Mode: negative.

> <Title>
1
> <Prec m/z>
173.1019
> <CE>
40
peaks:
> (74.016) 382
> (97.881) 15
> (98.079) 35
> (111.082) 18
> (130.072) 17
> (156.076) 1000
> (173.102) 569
No annotation. tR 139 s.

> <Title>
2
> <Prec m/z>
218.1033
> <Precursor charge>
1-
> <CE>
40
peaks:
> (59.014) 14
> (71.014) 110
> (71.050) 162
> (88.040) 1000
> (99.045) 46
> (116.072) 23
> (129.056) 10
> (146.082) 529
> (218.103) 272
Neutral formula C9H17NO5 ([M-H]-); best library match pantothenic acid, SMILES CC(C)(CO)C(O)C(=O)NCCC(=O)O. Isomers are not excluded. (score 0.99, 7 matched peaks). tR 74 s.
Fragment ions: 59.014 C2H3O2- acetate or sugar cross-ring ion; 71.014 C3H3O2- (loss of C6H13NO3); 71.050 C4H7O- (*C(C)(C)CO); 88.040 C3H6NO2- (loss of C6H10O3); 99.045 C5H7O2- (loss of C4H9NO3); 116.072 C5H10NO2- (loss of C4H6O3); 129.056 C6H9O3- (*C(=O)C(O)C(C)(C)CO); 146.082 C6H12NO3- (*NC(=O)C(O)C(C)(C)CO); 218.103 C9H16NO5- precursor

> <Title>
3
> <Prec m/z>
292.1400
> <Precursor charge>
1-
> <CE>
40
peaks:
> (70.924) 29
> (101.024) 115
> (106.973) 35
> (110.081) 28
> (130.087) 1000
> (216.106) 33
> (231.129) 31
The ion is C12H22NO7-. tR 97 s.
Fragment ions: 101.024 C4H5O3- (loss of C8H17NO4); 130.087 C6H12NO2- (loss of C6H10O5)

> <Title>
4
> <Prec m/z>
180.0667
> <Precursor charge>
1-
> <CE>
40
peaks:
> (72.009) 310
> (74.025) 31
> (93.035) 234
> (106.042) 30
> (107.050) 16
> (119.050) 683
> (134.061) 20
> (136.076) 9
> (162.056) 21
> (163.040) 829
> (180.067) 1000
Level 2: Tyrosine | C9H11NO3 | [M-H]- | OC(=O)C(N)Cc1ccc(O)cc1. Belongs to Organic acids and derivatives / Carboxylic acids and derivatives. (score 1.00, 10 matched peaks). tR 60 s.
Fragment ions: 72.009 C2H2NO2- (loss of C7H8O); 74.025 C2H4NO2- glycinate; 93.035 C6H5O- (*c1ccc(O)cc1); 107.050 C7H7O- (*Cc1ccc(O)cc1); 119.050 C8H7O- (loss of CH3NO2); 134.061 C8H8NO- (loss of CH2O2); 136.076 C8H10NO- (loss of CO2); 162.056 C9H8NO2- (loss of H2O); 163.040 C9H7O3- (loss of NH3); 180.067 C9H10NO3- precursor

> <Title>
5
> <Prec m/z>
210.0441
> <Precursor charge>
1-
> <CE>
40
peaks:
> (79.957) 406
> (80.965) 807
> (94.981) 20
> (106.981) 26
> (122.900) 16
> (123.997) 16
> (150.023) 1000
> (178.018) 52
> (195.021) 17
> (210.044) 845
The ion is C6H12NO5S-. Class: Carboxylic acids and derivatives. tR 62 s.
Fragment ions: 80.965 HO3S- (loss of C6H11NO2); 150.023 C4H8NO3S- (loss of C2H4O2); 178.018 C5H8NO4S- (loss of CH4O); 210.044 C6H12NO5S- precursor

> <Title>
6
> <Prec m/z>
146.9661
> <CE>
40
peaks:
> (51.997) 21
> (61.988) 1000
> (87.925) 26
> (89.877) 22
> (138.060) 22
Not annotated. tR 147 s.

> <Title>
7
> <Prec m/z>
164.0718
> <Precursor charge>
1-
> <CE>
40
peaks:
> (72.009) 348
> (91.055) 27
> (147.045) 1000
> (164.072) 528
C9H11NO2, seen as [M-H]-; assigned to Phenylalanine, NC(Cc1ccccc1)C(=O)O. tR 146 s.
Possible structures for C9H11NO2 [M-H]- (probability): 0.97 Phenylalanine, NC(Cc1ccccc1)C(=O)O; 0.03 something else
Fragment ions: 72.009 C2H2NO2- (loss of C7H8); 147.045 C9H7O2- (loss of NH3); 164.072 C9H10NO2- precursor

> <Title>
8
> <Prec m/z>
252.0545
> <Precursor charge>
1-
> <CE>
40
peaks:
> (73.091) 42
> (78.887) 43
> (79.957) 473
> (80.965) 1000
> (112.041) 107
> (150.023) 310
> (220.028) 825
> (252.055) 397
Ion C8H14NO6S-, likely [M-H]- of C8H15NO6S; structure open. tR 147 s.
Possible structures for C8H15NO6S [M-H]- (probability): 0.10 COC(=O)C(C)N(CCS(=O)(=O)O)C(C)=O (in silico); 0.03 COC(=O)C(C)N(C(C)=O)C(C)S(=O)(=O)O (in silico); 0.87 something else
Fragment ions: 80.965 HO3S- (loss of C8H13NO3); 112.041 C5H6NO2- (loss of C3H8O4S); 150.023 C4H8NO3S- (loss of C4H6O3); 220.028 C7H10NO5S- (loss of CH4O); 252.055 C8H14NO6S- precursor

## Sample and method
Species: Mus musculus
MS platform: Thermo Q Exactive HF hybrid Orbitrap
Treatment: cold exposure 4 C
Method: negative mode, BEH C18
Time: 2 days
Material: brown adipose tissue
Genotype: wild type
Study: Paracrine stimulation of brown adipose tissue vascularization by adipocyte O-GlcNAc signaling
